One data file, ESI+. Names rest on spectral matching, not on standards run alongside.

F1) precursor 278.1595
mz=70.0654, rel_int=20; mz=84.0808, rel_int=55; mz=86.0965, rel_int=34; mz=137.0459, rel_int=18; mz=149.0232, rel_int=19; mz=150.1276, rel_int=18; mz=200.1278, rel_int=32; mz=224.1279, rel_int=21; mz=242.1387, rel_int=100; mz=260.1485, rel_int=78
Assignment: Tentative composition C12H24NO6+. Retention 58 s.
Peak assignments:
70.0654 = C4H8N+
84.0808 = C5H10N+
86.0965 = C5H12N+
149.0232 = C8H5O3+
150.1276 = C10H16N+
200.1278 = C10H18NO3+
224.1279 = C12H18NO3+
242.1387 = C12H20NO4+
260.1485 = C12H22NO5+

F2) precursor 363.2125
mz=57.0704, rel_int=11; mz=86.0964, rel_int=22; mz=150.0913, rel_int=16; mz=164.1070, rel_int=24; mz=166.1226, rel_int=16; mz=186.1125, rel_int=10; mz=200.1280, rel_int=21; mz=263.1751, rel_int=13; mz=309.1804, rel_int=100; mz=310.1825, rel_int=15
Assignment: Ion C16H31N2O7+, likely [M+H]+ of C16H30N2O7; structure open. Retention 63 s.
Peak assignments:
57.0704 = C4H9+
86.0964 = C5H12N+
150.0913 = C9H12NO+
164.1070 = C10H14NO+
166.1226 = C10H16NO+
186.1125 = C9H16NO3+
200.1280 = C10H18NO3+
263.1751 = C15H23N2O2+
309.1804 = C16H25N2O4+

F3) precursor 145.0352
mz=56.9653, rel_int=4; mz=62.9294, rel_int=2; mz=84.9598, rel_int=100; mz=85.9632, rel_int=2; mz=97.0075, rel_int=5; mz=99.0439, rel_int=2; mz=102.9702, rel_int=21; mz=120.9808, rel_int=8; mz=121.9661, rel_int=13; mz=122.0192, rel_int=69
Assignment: Unassigned. Retention 72 s.

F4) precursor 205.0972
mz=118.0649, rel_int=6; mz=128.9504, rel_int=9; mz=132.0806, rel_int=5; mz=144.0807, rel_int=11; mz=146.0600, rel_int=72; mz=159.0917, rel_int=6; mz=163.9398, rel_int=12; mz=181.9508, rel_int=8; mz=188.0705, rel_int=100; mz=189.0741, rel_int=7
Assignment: C11H12N2O2, [M+H]+: Tryptophan or an isomer (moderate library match). NC(Cc1c[nH]c2ccccc12)C(=O)O The spectrum does not separate it from O=C(O)CNCc1c[nH]c2ccccc12. Compound class: Indoles and derivatives. Retention 60 s.
Peak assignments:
118.0649 = C8H8N+
132.0806 = C9H10N+
144.0807 = C10H10N+
146.0600 = C9H8NO+
159.0917 = C10H11N2+
188.0705 = C11H10NO2+

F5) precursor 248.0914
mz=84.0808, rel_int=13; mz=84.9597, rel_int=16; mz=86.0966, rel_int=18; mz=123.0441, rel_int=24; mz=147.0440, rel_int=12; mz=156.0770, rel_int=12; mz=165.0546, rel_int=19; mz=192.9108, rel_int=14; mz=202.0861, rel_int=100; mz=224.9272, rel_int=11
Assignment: Ion C13H14NO4+, likely [M+H]+ of C13H13NO4; structure open. Retention 64 s.
Peak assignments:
84.0808 = C5H10N+
123.0441 = C7H7O2+
147.0440 = C9H7O2+
165.0546 = C9H9O3+
202.0861 = C12H12NO2+
Chance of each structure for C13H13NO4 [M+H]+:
0.40 2-(but-2-ynoylamino)-3-(4-hydroxyphenyl)propanoic acid, CC#CC(=O)NC(Cc1ccc(O)cc1)C(=O)O
0.60 none of these

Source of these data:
Sample origin: Mus musculus
Instrument: Q Exactive
Preparation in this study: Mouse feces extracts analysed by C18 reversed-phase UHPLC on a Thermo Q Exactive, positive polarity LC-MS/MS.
Sample: material: feces; medium: normal chow diet; genotype: ob/ob leptin-deficient
Study: SEED - Fpr1
Repository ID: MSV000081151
